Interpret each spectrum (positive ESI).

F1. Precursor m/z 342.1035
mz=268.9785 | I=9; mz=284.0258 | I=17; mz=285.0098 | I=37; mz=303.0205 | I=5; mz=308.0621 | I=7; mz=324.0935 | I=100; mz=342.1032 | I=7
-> Unassigned. Retention time: 7.8 min.

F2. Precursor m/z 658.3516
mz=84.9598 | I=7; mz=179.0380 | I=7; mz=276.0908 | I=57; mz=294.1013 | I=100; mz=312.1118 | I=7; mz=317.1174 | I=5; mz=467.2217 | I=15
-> Not annotated. Retention time: 7.8 min.

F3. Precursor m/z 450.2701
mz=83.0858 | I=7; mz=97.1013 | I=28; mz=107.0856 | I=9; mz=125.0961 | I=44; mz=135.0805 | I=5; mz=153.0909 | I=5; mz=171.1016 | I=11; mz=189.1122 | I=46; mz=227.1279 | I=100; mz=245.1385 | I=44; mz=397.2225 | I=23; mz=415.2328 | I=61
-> Ion formula probably C21H40NO9+. Retention time: 8.0 min.
Annotated peaks: m/z 415.2328 C21H35O8+ loss of H2O + NH3; m/z 397.2225 C21H33O7+ loss of 2 H2O + NH3; m/z 245.1385 C12H21O5+; m/z 227.1279 C12H19O4+; m/z 189.1122 C9H17O4+; m/z 171.1016 C9H15O3+; m/z 153.0909 C9H13O2+; m/z 135.0805 C9H11O+; m/z 125.0961 C8H13O+; m/z 107.0856 C8H11+; m/z 97.1013 C7H13+; m/z 83.0858 C6H11+

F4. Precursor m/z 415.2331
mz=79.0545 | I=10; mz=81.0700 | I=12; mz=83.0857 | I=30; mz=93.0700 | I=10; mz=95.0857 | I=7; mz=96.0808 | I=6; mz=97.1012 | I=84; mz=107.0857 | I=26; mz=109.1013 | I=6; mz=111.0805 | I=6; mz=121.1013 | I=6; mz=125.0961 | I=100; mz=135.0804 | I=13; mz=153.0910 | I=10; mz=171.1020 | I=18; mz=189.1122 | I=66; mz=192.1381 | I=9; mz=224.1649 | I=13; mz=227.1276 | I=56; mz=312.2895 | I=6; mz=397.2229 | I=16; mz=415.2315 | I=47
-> Composition C21H35O8+; not identified further. (p = 0.94) May be an in-source fragment of F3. Retention time: 8.0 min.
Annotated peaks: m/z 415.2315 C21H35O8+ precursor; m/z 397.2229 C21H33O7+ loss of H2O; m/z 227.1276 C12H19O4+; m/z 189.1122 C9H17O4+; m/z 171.1020 C9H15O3+; m/z 153.0910 C9H13O2+; m/z 135.0804 C9H11O+; m/z 125.0961 C8H13O+; m/z 121.1013 C9H13+; m/z 111.0805 C7H11O+; m/z 109.1013 C8H13+; m/z 107.0857 C8H11+; m/z 97.1012 C7H13+; m/z 95.0857 C7H11+; m/z 93.0700 C7H9+; m/z 83.0857 C6H11+; m/z 81.0700 C6H9+; m/z 79.0545 C6H7+

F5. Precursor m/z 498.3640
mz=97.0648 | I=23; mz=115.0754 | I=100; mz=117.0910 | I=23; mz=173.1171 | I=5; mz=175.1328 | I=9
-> C24H52NO9+; most likely C24H48O9 as [M+NH4]+. No structure assigned. (p = 0.92). Retention time: 8.1 min.
Annotated peaks: m/z 175.1328 C9H19O3+; m/z 173.1171 C9H17O3+; m/z 117.0910 C6H13O2+; m/z 115.0754 C6H11O2+; m/z 97.0648 C6H9O+

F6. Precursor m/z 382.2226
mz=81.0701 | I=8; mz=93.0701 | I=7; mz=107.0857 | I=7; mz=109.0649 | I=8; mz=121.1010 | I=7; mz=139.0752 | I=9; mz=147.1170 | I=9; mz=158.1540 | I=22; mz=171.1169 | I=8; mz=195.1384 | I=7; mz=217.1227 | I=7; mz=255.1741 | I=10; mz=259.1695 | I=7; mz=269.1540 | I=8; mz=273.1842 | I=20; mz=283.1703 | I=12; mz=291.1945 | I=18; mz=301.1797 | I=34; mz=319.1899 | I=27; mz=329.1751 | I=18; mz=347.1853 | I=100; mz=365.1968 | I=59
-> Composition C20H32NO6+; not identified further. (p = 1.00). Retention time: 8.1 min.
Annotated peaks: m/z 365.1968 C20H29O6+ loss of NH3; m/z 347.1853 C20H27O5+ loss of H2O + NH3; m/z 329.1751 C20H25O4+ loss of 2 H2O + NH3; m/z 319.1899 C19H27O4+ loss of CH5NO2; m/z 301.1797 C19H25O3+ loss of CH7NO3; m/z 283.1703 C19H23O2+ loss of CH9NO4; m/z 273.1842 C18H25O2+; m/z 269.1540 C18H21O2+; m/z 259.1695 C17H23O2+; m/z 255.1741 C18H23O+; m/z 217.1227 C14H17O2+; m/z 195.1384 C12H19O2+; m/z 171.1169 C13H15+; m/z 158.1540 C9H20NO+; m/z 147.1170 C11H15+; m/z 139.0752 C8H11O2+; m/z 121.1010 C9H13+; m/z 109.0649 C7H9O+; m/z 107.0857 C8H11+; m/z 93.0701 C7H9+; m/z 81.0701 C6H9+

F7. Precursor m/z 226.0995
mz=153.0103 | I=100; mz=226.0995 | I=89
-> Composition C12H17ClNO+; not identified further. Likely class: Benzene and substituted derivatives. (p = 1.00). Retention time: 8.1 min.
Annotated peaks: m/z 226.0995 C12H17ClNO+ precursor; m/z 153.0103 C8H6ClO+ loss of C4H11N

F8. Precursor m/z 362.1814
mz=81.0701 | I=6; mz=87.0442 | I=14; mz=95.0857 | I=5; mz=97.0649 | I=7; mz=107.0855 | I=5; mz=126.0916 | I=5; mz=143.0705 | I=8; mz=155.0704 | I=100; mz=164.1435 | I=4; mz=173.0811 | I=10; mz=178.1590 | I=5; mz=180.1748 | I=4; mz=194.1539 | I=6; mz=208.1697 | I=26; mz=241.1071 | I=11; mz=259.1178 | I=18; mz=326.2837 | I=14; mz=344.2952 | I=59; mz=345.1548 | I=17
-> Composition C16H28NO8+; not identified further. (p = 1.00). Retention time: 8.2 min.
Annotated peaks: m/z 345.1548 C16H25O8+ loss of NH3; m/z 259.1178 C12H19O6+; m/z 241.1071 C12H17O5+; m/z 208.1697 C13H22NO+; m/z 194.1539 C12H20NO+; m/z 180.1748 C12H22N+; m/z 178.1590 C12H20N+; m/z 173.0811 C8H13O4+; m/z 164.1435 C11H18N+; m/z 155.0704 C8H11O3+; m/z 143.0705 C7H11O3+; m/z 107.0855 C8H11+; m/z 97.0649 C6H9O+; m/z 95.0857 C7H11+; m/z 87.0442 C4H7O2+; m/z 81.0701 C6H9+

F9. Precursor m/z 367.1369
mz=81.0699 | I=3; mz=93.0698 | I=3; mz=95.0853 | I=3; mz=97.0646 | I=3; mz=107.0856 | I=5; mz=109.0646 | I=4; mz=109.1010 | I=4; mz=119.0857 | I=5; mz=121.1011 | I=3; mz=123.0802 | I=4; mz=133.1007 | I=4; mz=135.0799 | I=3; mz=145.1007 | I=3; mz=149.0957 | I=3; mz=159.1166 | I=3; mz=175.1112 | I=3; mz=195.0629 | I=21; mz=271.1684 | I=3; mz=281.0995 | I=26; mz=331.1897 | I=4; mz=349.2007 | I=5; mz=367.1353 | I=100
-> Composition C16H24NaO8+; not identified further. (p = 0.98). Retention time: 8.2 min.
Annotated peaks: m/z 367.1353 C16H24NaO8+ precursor; m/z 281.0995 C12H18NaO6+ loss of C4H6O2; m/z 195.0629 C8H12NaO4+; m/z 175.1112 C12H15O+; m/z 159.1166 C12H15+; m/z 149.0957 C10H13O+; m/z 145.1007 C11H13+; m/z 135.0799 C9H11O+; m/z 133.1007 C10H13+; m/z 123.0802 C8H11O+; m/z 121.1011 C9H13+; m/z 119.0857 C9H11+; m/z 109.1010 C8H13+; m/z 109.0646 C7H9O+; m/z 107.0856 C8H11+; m/z 97.0646 C6H9O+; m/z 95.0853 C7H11+; m/z 93.0698 C7H9+; m/z 81.0699 C6H9+

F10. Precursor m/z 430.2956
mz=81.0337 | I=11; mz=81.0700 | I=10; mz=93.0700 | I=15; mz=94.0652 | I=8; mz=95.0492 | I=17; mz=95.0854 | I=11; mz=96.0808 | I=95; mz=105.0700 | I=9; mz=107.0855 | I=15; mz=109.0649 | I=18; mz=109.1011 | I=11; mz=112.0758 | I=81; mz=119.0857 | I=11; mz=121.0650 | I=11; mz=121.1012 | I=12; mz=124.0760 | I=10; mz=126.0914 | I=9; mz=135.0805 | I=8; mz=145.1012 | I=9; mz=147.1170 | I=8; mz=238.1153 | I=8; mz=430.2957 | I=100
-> Composition C26H40NO4+; not identified further. (p = 1.00). Retention time: 8.2 min.
Annotated peaks: m/z 430.2957 C26H40NO4+ precursor; m/z 147.1170 C11H15+; m/z 145.1012 C11H13+; m/z 135.0805 C9H11O+; m/z 126.0914 C7H12NO+; m/z 124.0760 C7H10NO+; m/z 121.1012 C9H13+; m/z 121.0650 C8H9O+; m/z 119.0857 C9H11+; m/z 112.0758 C6H10NO+; m/z 109.1011 C8H13+; m/z 109.0649 C7H9O+; m/z 107.0855 C8H11+; m/z 105.0700 C8H9+; m/z 96.0808 C6H10N+; m/z 95.0854 C7H11+; m/z 95.0492 C6H7O+; m/z 94.0652 C6H8N+; m/z 93.0700 C7H9+; m/z 81.0700 C6H9+; m/z 81.0337 C5H5O+

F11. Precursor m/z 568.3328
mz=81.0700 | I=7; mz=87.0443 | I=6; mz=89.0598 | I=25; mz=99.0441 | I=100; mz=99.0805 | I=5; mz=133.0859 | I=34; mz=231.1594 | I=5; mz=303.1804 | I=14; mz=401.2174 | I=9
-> C26H50NO12+; most likely C26H46O12 as [M+NH4]+. No structure assigned. (p = 0.97). Retention time: 8.3 min.
Annotated peaks: m/z 303.1804 C15H27O6+; m/z 231.1594 C12H23O4+; m/z 133.0859 C6H13O3+; m/z 99.0805 C6H11O+; m/z 99.0441 C5H7O2+; m/z 89.0598 C4H9O2+; m/z 87.0443 C4H7O2+; m/z 81.0700 C6H9+

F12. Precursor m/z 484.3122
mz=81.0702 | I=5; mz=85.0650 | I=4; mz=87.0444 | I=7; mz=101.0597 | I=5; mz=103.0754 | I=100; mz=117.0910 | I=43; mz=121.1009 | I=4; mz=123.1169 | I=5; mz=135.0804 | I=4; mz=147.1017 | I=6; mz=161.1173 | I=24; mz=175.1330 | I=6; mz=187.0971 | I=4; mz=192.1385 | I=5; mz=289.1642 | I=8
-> C22H46NO10+; most likely C22H42O10 as [M+NH4]+. No structure assigned. (p = 0.92). Retention time: 8.3 min.
Annotated peaks: m/z 192.1385 C12H18NO+; m/z 187.0971 C9H15O4+; m/z 175.1330 C9H19O3+; m/z 161.1173 C8H17O3+; m/z 147.1017 C7H15O3+; m/z 135.0804 C9H11O+; m/z 123.1169 C9H15+; m/z 121.1009 C9H13+; m/z 117.0910 C6H13O2+; m/z 103.0754 C5H11O2+; m/z 101.0597 C5H9O2+; m/z 87.0444 C4H7O2+; m/z 85.0650 C5H9O+; m/z 81.0702 C6H9+

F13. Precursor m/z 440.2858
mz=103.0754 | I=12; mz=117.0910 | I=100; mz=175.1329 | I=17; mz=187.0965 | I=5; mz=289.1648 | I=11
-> C20H42NO9+; most likely C20H38O9 as [M+NH4]+. No structure assigned. (p = 0.95). Retention time: 8.3 min.
Annotated peaks: m/z 187.0965 C9H15O4+; m/z 175.1329 C9H19O3+; m/z 117.0910 C6H13O2+; m/z 103.0754 C5H11O2+

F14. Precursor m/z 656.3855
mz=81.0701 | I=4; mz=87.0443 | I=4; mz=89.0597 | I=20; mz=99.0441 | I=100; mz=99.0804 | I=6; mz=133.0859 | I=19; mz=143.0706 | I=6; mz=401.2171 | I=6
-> C30H58NO14+; most likely C30H54O14 as [M+NH4]+. No structure assigned. Likely class: Carboxylic acids and derivatives. (p = 0.99). Retention time: 8.4 min.
Annotated peaks: m/z 143.0706 C7H11O3+; m/z 133.0859 C6H13O3+; m/z 99.0804 C6H11O+; m/z 99.0441 C5H7O2+; m/z 89.0597 C4H9O2+; m/z 87.0443 C4H7O2+; m/z 81.0701 C6H9+

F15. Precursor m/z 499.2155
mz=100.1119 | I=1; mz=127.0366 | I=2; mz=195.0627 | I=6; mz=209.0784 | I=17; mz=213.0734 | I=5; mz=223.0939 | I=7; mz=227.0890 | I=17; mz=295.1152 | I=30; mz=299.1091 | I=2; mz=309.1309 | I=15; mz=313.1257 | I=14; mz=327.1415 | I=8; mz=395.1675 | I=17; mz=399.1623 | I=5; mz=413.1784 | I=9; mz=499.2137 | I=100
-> C22H36NaO11+; most likely C22H36O11 as [M+Na]+. No structure assigned. (p = 0.99). Retention time: 8.4 min.
Annotated peaks: m/z 499.2137 C22H36NaO11+ precursor; m/z 413.1784 C18H30NaO9+ loss of C4H6O2; m/z 399.1623 C17H28NaO9+; m/z 395.1675 C18H28NaO8+; m/z 327.1415 C14H24NaO7+; m/z 313.1257 C13H22NaO7+; m/z 309.1309 C14H22NaO6+; m/z 295.1152 C13H20NaO6+; m/z 227.0890 C9H16NaO5+; m/z 223.0939 C10H16NaO4+; m/z 213.0734 C8H14NaO5+; m/z 209.0784 C9H14NaO4+; m/z 195.0627 C8H12NaO4+; m/z 127.0366 C4H8NaO3+

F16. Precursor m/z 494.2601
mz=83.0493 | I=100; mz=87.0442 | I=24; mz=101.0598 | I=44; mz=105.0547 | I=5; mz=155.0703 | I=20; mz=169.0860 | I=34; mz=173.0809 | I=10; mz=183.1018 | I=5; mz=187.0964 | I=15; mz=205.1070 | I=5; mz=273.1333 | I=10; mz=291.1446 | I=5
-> C22H40NO11+; most likely C22H36O11 as [M+NH4]+. No structure assigned. (p = 0.99). Retention time: 8.4 min.
Annotated peaks: m/z 291.1446 C13H23O7+; m/z 273.1333 C13H21O6+; m/z 205.1070 C9H17O5+; m/z 187.0964 C9H15O4+; m/z 183.1018 C10H15O3+; m/z 173.0809 C8H13O4+; m/z 169.0860 C9H13O3+; m/z 155.0703 C8H11O3+; m/z 105.0547 C4H9O3+; m/z 101.0598 C5H9O2+; m/z 87.0442 C4H7O2+; m/z 83.0493 C5H7O+

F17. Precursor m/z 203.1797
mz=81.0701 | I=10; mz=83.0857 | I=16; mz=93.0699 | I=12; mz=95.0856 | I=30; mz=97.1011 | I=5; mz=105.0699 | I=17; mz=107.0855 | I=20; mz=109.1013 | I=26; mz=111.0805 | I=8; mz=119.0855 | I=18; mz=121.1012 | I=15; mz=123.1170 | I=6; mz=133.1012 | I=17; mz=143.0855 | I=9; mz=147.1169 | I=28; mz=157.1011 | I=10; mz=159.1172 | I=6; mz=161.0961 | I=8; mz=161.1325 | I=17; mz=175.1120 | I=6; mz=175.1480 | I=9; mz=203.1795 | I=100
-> Composition C15H23+; not identified further. (p = 1.00). Retention time: 8.5 min.
Annotated peaks: m/z 203.1795 C15H23+ precursor; m/z 175.1480 C13H19+ loss of C2H4; m/z 161.1325 C12H17+ loss of C3H6; m/z 159.1172 C12H15+ loss of C3H8; m/z 147.1169 C11H15+ loss of C4H8; m/z 133.1012 C10H13+ loss of C5H10; m/z 123.1170 C9H15+ loss of C6H8; m/z 121.1012 C9H13+ loss of C6H10; m/z 119.0855 C9H11+ loss of C6H12; m/z 109.1013 C8H13+ loss of C7H10; m/z 107.0855 C8H11+ loss of C7H12; m/z 105.0699 C8H9+ loss of C7H14; m/z 97.1011 C7H13+; m/z 95.0856 C7H11+; m/z 93.0699 C7H9+; m/z 83.0857 C6H11+; m/z 81.0701 C6H9+

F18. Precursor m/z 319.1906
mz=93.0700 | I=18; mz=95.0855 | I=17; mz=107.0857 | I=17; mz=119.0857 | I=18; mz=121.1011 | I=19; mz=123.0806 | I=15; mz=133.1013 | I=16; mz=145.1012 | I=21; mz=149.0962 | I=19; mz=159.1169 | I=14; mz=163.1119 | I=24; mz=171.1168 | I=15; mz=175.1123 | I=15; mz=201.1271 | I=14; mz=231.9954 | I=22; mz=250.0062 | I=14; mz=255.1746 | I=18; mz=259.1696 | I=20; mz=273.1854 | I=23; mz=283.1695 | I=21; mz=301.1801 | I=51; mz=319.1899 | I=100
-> Composition C19H27O4+; not identified further. (p = 0.91). Retention time: 8.5 min.
Annotated peaks: m/z 319.1899 C19H27O4+ precursor; m/z 301.1801 C19H25O3+ loss of H2O; m/z 283.1695 C19H23O2+ loss of 2 H2O; m/z 273.1854 C18H25O2+ loss of CH2O2; m/z 259.1696 C17H23O2+ loss of C2H4O2; m/z 255.1746 C18H23O+ loss of CH2O2 + H2O; m/z 201.1271 C14H17O+; m/z 175.1123 C12H15O+; m/z 171.1168 C13H15+; m/z 163.1119 C11H15O+; m/z 159.1169 C12H15+; m/z 149.0962 C10H13O+; m/z 145.1012 C11H13+; m/z 133.1013 C10H13+; m/z 123.0806 C8H11O+; m/z 121.1011 C9H13+; m/z 119.0857 C9H11+; m/z 107.0857 C8H11+; m/z 95.0855 C7H11+; m/z 93.0700 C7H9+

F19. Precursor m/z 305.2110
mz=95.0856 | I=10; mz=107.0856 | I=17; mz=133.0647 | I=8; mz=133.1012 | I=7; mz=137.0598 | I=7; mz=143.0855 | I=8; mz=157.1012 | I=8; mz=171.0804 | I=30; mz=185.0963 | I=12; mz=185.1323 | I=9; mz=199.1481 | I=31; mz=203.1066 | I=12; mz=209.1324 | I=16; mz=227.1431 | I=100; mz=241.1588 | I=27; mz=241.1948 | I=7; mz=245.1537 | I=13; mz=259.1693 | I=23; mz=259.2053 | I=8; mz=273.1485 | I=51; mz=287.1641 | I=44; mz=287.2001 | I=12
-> Composition C19H29O3+; not identified further. (p = 1.00). Retention time: 8.5 min.
Annotated peaks: m/z 287.2001 C19H27O2+ loss of H2O; m/z 259.2053 C18H27O+ loss of CH2O2; m/z 259.1693 C17H23O2+ loss of C2H6O; m/z 245.1537 C16H21O2+ loss of C3H8O; m/z 241.1948 C18H25+ loss of CH2O2 + H2O; m/z 241.1588 C17H21O+ loss of C2H8O2; m/z 227.1431 C16H19O+ loss of C3H10O2; m/z 209.1324 C16H17+ loss of C3H12O3; m/z 203.1066 C13H15O2+; m/z 199.1481 C15H19+; m/z 185.1323 C14H17+; m/z 157.1012 C12H13+; m/z 143.0855 C11H11+; m/z 137.0598 C8H9O2+; m/z 133.1012 C10H13+; m/z 133.0647 C9H9O+; m/z 107.0856 C8H11+; m/z 95.0856 C7H11+

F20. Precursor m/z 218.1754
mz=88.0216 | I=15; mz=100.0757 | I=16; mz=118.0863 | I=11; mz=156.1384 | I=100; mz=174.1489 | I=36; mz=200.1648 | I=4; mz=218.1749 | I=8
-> Composition C11H24NO3+; not identified further. (p = 1.00). Retention time: 8.5 min.
Annotated peaks: m/z 218.1749 C11H24NO3+ precursor; m/z 200.1648 C11H22NO2+ loss of H2O; m/z 174.1489 C9H20NO2+ loss of C2H4O; m/z 156.1384 C9H18NO+ loss of C2H6O2; m/z 118.0863 C5H12NO2+; m/z 100.0757 C5H10NO+

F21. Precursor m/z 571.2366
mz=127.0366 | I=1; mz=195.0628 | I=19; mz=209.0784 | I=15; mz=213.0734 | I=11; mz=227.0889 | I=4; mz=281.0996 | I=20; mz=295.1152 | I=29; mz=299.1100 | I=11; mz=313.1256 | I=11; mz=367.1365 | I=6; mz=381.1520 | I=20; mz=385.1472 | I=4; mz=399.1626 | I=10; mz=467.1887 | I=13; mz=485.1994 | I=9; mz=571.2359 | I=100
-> C25H40NaO13+; most likely C25H40O13 as [M+Na]+. No structure assigned. (p = 0.99). Retention time: 8.6 min.
Annotated peaks: m/z 571.2359 C25H40NaO13+ precursor; m/z 485.1994 C21H34NaO11+ loss of C4H6O2; m/z 467.1887 C21H32NaO10+; m/z 399.1626 C17H28NaO9+; m/z 385.1472 C16H26NaO9+; m/z 381.1520 C17H26NaO8+; m/z 367.1365 C16H24NaO8+; m/z 313.1256 C13H22NaO7+; m/z 299.1100 C12H20NaO7+; m/z 295.1152 C13H20NaO6+; m/z 281.0996 C12H18NaO6+; m/z 227.0889 C9H16NaO5+; m/z 213.0734 C8H14NaO5+; m/z 209.0784 C9H14NaO4+; m/z 195.0628 C8H12NaO4+; m/z 127.0366 C4H8NaO3+
Candidates for C25H40O13 [M+Na]+, with the chance of each: COC(=O)CC(C)OC(=O)CC(C)OC(=O)CC(C)OC(=O)CC(C)OC(=O)CC(C)OC(=O)CC(C)O (in silico), p=0.08; CCC(O)C(=O)OC(CC)C(=O)OC(CC)C(=O)OC(CC)C(=O)OC(CC)C(=O)OC(CC)C(=O)OC, p=0.05; not listed, p=0.87

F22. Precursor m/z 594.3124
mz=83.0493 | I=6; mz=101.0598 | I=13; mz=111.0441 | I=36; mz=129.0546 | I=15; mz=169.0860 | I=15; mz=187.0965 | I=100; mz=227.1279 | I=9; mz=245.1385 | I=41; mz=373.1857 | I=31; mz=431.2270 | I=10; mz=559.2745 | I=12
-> C27H48NO13+; most likely C27H44O13 as [M+NH4]+. No structure assigned. Likely class: Carboxylic acids and derivatives. (p = 0.98). Retention time: 8.7 min.
Annotated peaks: m/z 559.2745 C27H43O12+ loss of H2O + NH3; m/z 431.2270 C21H35O9+; m/z 373.1857 C18H29O8+; m/z 245.1385 C12H21O5+; m/z 227.1279 C12H19O4+; m/z 187.0965 C9H15O4+; m/z 169.0860 C9H13O3+; m/z 129.0546 C6H9O3+; m/z 111.0441 C6H7O2+; m/z 101.0598 C5H9O2+; m/z 83.0493 C5H7O+

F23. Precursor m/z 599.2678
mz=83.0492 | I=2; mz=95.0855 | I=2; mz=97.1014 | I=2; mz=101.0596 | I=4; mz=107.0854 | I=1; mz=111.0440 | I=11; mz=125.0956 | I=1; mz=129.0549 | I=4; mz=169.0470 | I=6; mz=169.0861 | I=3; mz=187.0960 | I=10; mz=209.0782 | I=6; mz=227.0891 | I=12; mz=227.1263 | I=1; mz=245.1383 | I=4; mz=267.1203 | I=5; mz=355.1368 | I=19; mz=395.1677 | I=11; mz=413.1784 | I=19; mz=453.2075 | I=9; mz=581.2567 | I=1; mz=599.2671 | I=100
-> C27H44NaO13+; most likely C27H44O13 as [M+Na]+. No structure assigned. (p = 0.99). Retention time: 8.7 min.
Annotated peaks: m/z 599.2671 C27H44NaO13+ precursor; m/z 581.2567 C27H42NaO12+ loss of H2O; m/z 413.1784 C18H30NaO9+; m/z 395.1677 C18H28NaO8+; m/z 355.1368 C15H24NaO8+; m/z 267.1203 C12H20NaO5+; m/z 245.1383 C12H21O5+; m/z 227.1263 C10H20NaO4+; m/z 227.0891 C9H16NaO5+; m/z 209.0782 C9H14NaO4+; m/z 187.0960 C9H15O4+; m/z 169.0861 C9H13O3+; m/z 169.0470 C6H10NaO4+; m/z 129.0549 C6H9O3+; m/z 125.0956 C8H13O+; m/z 111.0440 C6H7O2+; m/z 107.0854 C8H11+; m/z 101.0596 C5H9O2+; m/z 97.1014 C7H13+; m/z 95.0855 C7H11+; m/z 83.0492 C5H7O+

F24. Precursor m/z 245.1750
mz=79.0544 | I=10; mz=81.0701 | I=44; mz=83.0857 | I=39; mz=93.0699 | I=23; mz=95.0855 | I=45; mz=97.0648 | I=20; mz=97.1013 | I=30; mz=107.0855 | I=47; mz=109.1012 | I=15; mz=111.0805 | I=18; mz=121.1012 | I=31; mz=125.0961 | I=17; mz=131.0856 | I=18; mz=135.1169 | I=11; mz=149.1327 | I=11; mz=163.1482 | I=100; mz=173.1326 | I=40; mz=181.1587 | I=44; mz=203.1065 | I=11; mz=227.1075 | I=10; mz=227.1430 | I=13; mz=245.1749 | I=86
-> [M+H]+ of C13H24O4. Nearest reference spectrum Brassylic acid, O=C(O)CCCCCCCCCCCC(=O)O; the fit is partial, so an isomer is as likely. Chain isomers are possible. Retention time: 8.7 min.
Annotated peaks: m/z 245.1749 C13H25O4+ precursor; m/z 181.1587 C12H21O+ loss of CH2O2 + H2O; m/z 173.1326 C13H17+ loss of H8O4; m/z 163.1482 C12H19+ loss of CH6O4; m/z 149.1327 C11H17+ loss of C2H8O4; m/z 135.1169 C10H15+; m/z 131.0856 C10H11+; m/z 125.0961 C8H13O+; m/z 121.1012 C9H13+; m/z 111.0805 C7H11O+; m/z 109.1012 C8H13+; m/z 107.0855 C8H11+; m/z 97.1013 C7H13+; m/z 97.0648 C6H9O+; m/z 95.0855 C7H11+; m/z 93.0699 C7H9+; m/z 83.0857 C6H11+; m/z 81.0701 C6H9+; m/z 79.0544 C6H7+

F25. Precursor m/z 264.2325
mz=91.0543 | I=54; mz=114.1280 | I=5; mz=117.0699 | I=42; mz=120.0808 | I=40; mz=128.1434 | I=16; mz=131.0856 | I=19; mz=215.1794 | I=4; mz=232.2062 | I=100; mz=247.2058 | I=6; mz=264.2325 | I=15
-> C17H30NO+; most likely C17H29NO as [M+H]+. No structure assigned. (p = 1.00). Retention time: 8.7 min.
Annotated peaks: m/z 264.2325 C17H30NO+ precursor; m/z 247.2058 C17H27O+ loss of NH3; m/z 232.2062 C16H26N+ loss of CH4O; m/z 215.1794 C16H23+ loss of CH7NO; m/z 131.0856 C10H11+; m/z 128.1434 C8H18N+; m/z 120.0808 C8H10N+; m/z 117.0699 C9H9+; m/z 114.1280 C7H16N+; m/z 91.0543 C7H7+

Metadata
Source given for the study: environmental samples
Acquired on: Q Exactive
Preparation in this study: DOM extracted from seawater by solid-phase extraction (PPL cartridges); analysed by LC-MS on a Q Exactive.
Method: Q Exactive LC-MS
Material: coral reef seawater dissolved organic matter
Setting: coral reef
Extract: solid-phase extraction (PPL)
Project: DOM - Curacao Coral Reef
Repository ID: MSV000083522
